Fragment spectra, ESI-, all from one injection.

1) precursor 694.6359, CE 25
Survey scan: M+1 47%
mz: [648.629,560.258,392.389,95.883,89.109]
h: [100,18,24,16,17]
label: ["C42H82NO3- loss of CH2O2",null,"C26H50NO-",null,null]
Annotation: Composition C43H84NO5-; not identified further. Estimated probability 0.98. RT = 916 s

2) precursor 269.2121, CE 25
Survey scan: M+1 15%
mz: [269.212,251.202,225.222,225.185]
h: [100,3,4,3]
label: ["C16H29O3- precursor","C16H27O2- loss of H2O","C15H29O- loss of CO2","C14H25O2- loss of C2H4O"]
Annotation: Composition C16H29O3-; not identified further. Estimated probability 0.99. RT = 913 s

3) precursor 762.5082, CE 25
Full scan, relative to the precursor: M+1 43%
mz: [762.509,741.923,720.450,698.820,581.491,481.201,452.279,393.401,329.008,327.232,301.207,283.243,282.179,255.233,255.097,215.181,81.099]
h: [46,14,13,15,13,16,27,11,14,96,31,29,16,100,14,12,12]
label: ["C43H73NO8P- precursor",null,null,null,null,null,"C21H43NO7P-",null,null,"C22H31O2-",null,"C21H31-",null,"C16H31O2-",null,"C16H23-",null]
Annotation: Ion C43H73NO8P-, likely [M-H]- of C43H74NO8P; structure open. Estimated probability 0.95. RT = 912 s

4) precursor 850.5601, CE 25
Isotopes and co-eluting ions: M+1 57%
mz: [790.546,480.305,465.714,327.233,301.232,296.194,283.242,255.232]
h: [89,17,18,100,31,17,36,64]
label: [null,null,null,"C22H31O2-",null,null,"C21H31-","C16H31O2-"]
Annotation: Lipid PC 38:6 (C46H80NO8P, [M+HCOO]-); chains and positions are not fixed. Estimated probability 0.97. RT = 910 s

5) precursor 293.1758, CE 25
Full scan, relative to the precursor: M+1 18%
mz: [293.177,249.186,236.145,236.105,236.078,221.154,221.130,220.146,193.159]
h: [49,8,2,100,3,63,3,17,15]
label: ["C17H25O4- precursor","C16H25O2- loss of CO2",null,"C13H16O4-•",null,"C14H21O2- loss of C3H4O2",null,"C14H20O2-•","C13H21O- loss of C4H4O3"]
Annotation: Composition C17H25O4-; not identified further. Estimated probability 1.00. RT = 914 s

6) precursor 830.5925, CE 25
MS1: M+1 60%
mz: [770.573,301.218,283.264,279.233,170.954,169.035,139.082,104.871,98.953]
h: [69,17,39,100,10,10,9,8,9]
label: [null,"C20H29O2-","C18H35O2-","C18H31O2-",null,"C4H9O7-",null,null,null]
Annotation: Lipid: PC 18:0_18:2 (C44H84NO8P, [M+HCOO]-). Double-bond positions are not determined. RT = 922 s

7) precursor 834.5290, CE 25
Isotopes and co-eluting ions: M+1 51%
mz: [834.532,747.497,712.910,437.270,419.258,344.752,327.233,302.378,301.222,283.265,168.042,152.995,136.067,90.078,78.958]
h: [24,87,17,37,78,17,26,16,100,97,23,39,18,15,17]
label: ["C46H77NO10P- precursor","C43H72O8P- loss of C3H5NO2",null,"C28H37O4-","C28H35O3-",null,"C22H31O2-",null,null,null,"C8H8O4-•","C3H6O5P-",null,null,"O3P-"]
Annotation: PS 18:0_22:6, C46H78NO10P, [M-H]-; phosphatidylserine by its class-specific fragments. Chain lengths come from the fragments; sn-positions and double-bond positions are open. RT = 922 s

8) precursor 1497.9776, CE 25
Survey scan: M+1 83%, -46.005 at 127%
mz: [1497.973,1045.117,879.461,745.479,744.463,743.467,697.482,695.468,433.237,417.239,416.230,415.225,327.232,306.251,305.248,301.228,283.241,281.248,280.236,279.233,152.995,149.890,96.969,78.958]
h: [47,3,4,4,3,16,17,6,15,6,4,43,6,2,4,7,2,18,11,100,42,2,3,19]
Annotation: Unassigned. RT = 920 s

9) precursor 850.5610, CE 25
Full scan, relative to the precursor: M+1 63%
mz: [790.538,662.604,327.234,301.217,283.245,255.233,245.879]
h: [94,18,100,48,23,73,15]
label: ["C45H77NO8P- loss of C2H4O2",null,null,"C20H29O2-",null,"C16H31O2-",null]
Annotation: PC 16:0_22:6, C46H80NO8P, [M+HCOO]-; phosphatidylcholine by its class-specific fragments. RT = 926 s

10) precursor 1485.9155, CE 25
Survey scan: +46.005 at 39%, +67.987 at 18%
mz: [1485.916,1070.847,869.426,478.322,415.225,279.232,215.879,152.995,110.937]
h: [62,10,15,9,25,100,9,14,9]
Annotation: No confident match or formula. RT = 918 s

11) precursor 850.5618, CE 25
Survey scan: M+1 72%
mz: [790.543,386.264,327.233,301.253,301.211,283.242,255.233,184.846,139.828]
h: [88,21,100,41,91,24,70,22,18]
label: [null,null,"C22H31O2-","C21H33O-",null,"C21H31-","C16H31O2-",null,null]
Annotation: Fragments are those of a phosphatidylcholine. Mass fits PC 16:0_22:6, C46H80NO8P, as [M+HCOO]-. RT = 918 s

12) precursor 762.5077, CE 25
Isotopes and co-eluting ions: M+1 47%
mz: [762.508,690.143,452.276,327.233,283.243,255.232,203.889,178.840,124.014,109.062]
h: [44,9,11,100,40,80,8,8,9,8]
label: ["C43H73NO8P- precursor",null,null,"C22H31O2-","C21H31-","C16H31O2-",null,null,null,null]
Annotation: Ion C43H73NO8P-, likely [M-H]- of C43H74NO8P; structure open. Estimated probability 0.98. RT = 926 s

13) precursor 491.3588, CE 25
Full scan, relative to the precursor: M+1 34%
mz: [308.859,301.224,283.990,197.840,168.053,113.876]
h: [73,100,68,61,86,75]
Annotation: Unknown. RT = 911 s

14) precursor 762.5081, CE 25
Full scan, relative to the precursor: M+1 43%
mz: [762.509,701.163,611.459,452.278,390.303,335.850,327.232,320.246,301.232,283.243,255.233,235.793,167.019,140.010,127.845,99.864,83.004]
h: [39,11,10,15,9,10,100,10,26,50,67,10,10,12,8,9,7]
label: ["C43H73NO8P- precursor",null,"C39H64O3P- loss of C4H9NO5","C21H43NO7P-",null,null,"C22H31O2-",null,null,"C21H31-","C16H31O2-",null,null,"C6H4O4-•",null,null,null]
Annotation: PE 16:0_22:6, C43H74NO8P, [M-H]-; phosphatidylethanolamine by its class-specific fragments. RT = 919 s

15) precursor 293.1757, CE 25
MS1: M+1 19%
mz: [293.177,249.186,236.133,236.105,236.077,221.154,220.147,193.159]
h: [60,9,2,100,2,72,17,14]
label: ["C17H25O4- precursor","C16H25O2- loss of CO2",null,"C13H16O4-•",null,"C14H21O2- loss of C3H4O2","C14H20O2-•","C13H21O- loss of C4H4O3"]
Annotation: Composition C17H25O4-; not identified further. Estimated probability 1.00. RT = 921 s

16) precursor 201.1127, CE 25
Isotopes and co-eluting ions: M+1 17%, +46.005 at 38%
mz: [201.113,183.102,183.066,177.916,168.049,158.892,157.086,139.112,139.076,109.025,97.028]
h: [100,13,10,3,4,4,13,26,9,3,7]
label: ["C10H17O4- precursor","C10H15O3- loss of H2O",null,null,null,null,"C8H13O3- loss of C2H4O","C9H15O- loss of CH2O3","C8H11O2- loss of C2H6O2",null,null]
Annotation: Composition C10H17O4-; not identified further. Class: Fatty Acyls. Estimated probability 0.92. RT = 919 s

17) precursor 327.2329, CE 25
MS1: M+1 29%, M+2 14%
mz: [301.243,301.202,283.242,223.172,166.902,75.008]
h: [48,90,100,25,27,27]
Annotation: Unknown. RT = 925 s

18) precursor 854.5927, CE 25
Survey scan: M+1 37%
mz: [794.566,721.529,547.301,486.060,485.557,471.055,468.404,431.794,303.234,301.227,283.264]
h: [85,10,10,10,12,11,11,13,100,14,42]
label: [null,null,null,null,null,null,null,null,"C20H31O2-",null,"C18H35O2-"]
Annotation: Head-group and chain ions give phosphatidylcholine: PC 18:0_20:4, C46H84NO8P, [M+HCOO]-. Double-bond positions are not determined. RT = 920 s

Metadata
Sample origin: Mus musculus
Acquired on: Thermo Q Exactive Plus Orbitrap
Genotype: wild type
Treatment: 24 h fasting then N-acetylcysteine
Time: 3 h NAC
Material: liver
Method: negative mode, reversed phase C18
Run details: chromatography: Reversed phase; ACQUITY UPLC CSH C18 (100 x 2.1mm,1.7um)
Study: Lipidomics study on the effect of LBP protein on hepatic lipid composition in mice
